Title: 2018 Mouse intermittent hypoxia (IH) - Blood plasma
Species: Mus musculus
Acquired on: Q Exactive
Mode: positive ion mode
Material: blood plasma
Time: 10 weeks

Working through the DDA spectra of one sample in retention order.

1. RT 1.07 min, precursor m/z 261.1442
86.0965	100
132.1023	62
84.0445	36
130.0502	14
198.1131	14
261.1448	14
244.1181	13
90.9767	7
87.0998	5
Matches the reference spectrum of gamma-Glutamylleucine. Formula C11H20N2O5, ion [M+H]+, structure CC(C)CC(NC(=O)CCC(N)C(=O)O)C(=O)O. Stereochemistry is not determined.

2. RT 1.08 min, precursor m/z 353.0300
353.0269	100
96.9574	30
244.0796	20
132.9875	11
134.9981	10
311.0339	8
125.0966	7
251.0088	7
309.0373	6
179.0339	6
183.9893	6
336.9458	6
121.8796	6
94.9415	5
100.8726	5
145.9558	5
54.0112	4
Unknown.

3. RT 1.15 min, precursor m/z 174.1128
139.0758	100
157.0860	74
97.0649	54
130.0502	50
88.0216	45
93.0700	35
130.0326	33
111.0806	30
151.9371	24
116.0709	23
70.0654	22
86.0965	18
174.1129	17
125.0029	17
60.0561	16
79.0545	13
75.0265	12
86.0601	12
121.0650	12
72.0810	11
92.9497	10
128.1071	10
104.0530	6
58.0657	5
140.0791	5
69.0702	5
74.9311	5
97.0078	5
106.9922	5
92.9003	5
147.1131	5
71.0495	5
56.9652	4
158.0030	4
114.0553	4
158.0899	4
Composition C8H16NO3+; not identified further. (p = 0.99)

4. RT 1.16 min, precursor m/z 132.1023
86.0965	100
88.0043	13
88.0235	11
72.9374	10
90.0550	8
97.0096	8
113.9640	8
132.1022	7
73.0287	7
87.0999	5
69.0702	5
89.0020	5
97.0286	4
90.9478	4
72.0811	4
Likely formula C6H13NO2 ([M+H]+, ion C6H14NO2+). (p = 0.90)

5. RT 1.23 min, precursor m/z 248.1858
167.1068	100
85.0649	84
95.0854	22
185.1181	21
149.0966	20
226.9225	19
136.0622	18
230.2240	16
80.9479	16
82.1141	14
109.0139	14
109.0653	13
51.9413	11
Composition C12H26NO4+; not identified further. (p = 0.95).
Chance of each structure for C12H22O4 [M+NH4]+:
  10-ethoxy-10-oxodecanoic acid, CCOC(=O)CCCCCCCCC(=O)O, p=0.11
  not listed, p=0.89

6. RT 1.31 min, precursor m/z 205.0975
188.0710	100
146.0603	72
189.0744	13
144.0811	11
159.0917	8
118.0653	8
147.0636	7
Neutral formula C11H12N2O2 ([M+H]+); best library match Tryptophan, SMILES NC(Cc1c[nH]c2ccccc12)C(=O)O. The spectrum does not separate it from O=C(O)CNCc1c[nH]c2ccccc12.

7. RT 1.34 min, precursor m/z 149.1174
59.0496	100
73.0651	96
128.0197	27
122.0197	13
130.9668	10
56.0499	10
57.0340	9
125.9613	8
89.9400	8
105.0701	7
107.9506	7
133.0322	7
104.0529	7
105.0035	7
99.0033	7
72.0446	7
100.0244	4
Likely formula C7H16O3 ([M+H]+, ion C7H17O3+). (p = 0.96)

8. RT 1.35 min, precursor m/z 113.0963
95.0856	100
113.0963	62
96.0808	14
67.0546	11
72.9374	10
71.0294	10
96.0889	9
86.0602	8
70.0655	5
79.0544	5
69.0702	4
Likely formula C7H12O ([M+H]+, ion C7H13O+). (p = 0.97).
Chance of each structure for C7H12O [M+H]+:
  2-methylcyclohexanone, CC1CCCCC1=O, p=0.39
  5-Methyl-5-hexen-2-one, C=C(C)CCC(C)=O, p=0.15
  5-Hepten-2-one, CC=CCCC(C)=O, p=0.10
  Cycloheptanone, O=C1CCCCCC1, p=0.05
  3-methylcyclohexanone, CC1CCCC(=O)C1, p=0.05
  not listed, p=0.26
